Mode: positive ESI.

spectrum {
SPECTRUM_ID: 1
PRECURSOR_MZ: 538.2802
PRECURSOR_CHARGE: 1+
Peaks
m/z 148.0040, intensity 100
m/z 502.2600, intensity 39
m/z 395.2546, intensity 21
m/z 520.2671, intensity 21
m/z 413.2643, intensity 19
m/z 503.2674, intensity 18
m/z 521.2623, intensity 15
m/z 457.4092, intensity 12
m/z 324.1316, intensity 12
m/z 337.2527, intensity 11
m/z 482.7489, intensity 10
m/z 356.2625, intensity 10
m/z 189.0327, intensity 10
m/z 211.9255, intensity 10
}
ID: The ion is C26H45NNaO7S+. It comes off at 4.3 min.
Assigned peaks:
- 148.0040 = C2H7NNaO3S+
- 356.2625 = C20H38NO2S+
- 413.2643 = C24H38NaO4+
- 520.2671 = C26H43NNaO6S+ (H2O lost)

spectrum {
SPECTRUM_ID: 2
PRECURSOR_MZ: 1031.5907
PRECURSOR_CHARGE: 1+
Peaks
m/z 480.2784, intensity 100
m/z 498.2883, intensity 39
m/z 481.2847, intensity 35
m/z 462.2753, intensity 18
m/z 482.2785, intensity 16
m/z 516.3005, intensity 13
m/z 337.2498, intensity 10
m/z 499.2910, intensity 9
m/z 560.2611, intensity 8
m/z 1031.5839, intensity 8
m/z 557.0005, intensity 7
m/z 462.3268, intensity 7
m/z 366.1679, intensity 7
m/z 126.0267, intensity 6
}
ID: The ion is C52H91N2O14S2+. Likely class: Steroids and steroid derivatives. It comes off at 4.4 min.
Assigned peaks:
- 337.2498 = C19H33N2O3+
- 462.3268 = C24H48NO5S+
- 1031.5839 = C52H91N2O14S2+ (precursor)

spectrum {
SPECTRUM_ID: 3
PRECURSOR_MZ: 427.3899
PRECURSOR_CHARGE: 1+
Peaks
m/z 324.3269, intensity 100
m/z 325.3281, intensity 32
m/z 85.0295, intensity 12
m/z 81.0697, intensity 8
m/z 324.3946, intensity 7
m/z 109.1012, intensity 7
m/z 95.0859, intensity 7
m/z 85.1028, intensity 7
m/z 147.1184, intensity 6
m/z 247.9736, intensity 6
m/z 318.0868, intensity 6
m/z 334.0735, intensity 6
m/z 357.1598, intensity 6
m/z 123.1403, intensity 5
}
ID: C25H51N2O3+; most likely C25H50N2O3 as [M+H]+. No structure assigned. Likely class: Carboxylic acids and derivatives. It comes off at 7.4 min.
Ranked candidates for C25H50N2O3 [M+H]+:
- carboxymethyl-dimethyl-[3-(octadecanoylamino)propyl]azanium, CCCCCCCCCCCCCCCCCC(=O)NCCC[N+](C)(C)CC(=O)[O-], p=0.38
- CC(C)CCCCCCCCCCCCCCC(=O)NCCC[N+](C)(C)CC(=O)[O-], p=0.07
- other, p=0.55
Assigned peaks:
- 81.0697 = C6H9+
- 95.0859 = C7H11+
- 109.1012 = C8H13+
- 324.3269 = C21H42NO+

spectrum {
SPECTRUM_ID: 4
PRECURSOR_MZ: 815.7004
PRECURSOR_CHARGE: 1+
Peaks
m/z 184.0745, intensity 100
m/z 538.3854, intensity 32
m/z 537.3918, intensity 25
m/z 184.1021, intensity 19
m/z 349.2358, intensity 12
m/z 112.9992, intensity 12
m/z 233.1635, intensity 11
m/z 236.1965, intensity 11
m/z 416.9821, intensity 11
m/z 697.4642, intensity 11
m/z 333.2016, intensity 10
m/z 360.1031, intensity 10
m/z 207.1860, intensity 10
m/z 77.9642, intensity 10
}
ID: SM 42:1;O2, C47H95N2O6P, [M+H]+; sphingomyelin by its class-specific fragments. Only the total of carbons and double bonds is known. It comes off at 8.9 min.
Assigned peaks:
- 112.9992 = CH6O4P+
- 233.1635 = C14H21N2O+

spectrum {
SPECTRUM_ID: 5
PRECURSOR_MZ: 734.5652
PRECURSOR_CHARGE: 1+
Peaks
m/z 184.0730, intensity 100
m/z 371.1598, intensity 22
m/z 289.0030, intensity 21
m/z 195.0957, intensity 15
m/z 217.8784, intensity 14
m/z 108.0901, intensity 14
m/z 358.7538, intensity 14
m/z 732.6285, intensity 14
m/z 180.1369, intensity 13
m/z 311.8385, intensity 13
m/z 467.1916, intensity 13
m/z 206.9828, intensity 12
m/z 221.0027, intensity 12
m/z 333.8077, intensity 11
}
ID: PC 32:0, C40H80NO8P, [M+H]+; phosphatidylcholine by its class-specific fragments. It comes off at 9.9 min.
Assigned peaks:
- 184.0730 = C5H15NO4P+
- 371.1598 = C18H28O6P+

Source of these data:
Organism or sample type: Mus musculus
Mass spectrometer: maXis
Method: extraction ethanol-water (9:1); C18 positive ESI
Health: healthy
Extract: ethanol-water (9:1)
Genotype: germ free
Sex: female
Data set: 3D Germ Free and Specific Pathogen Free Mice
Keywords: mouse
MassIVE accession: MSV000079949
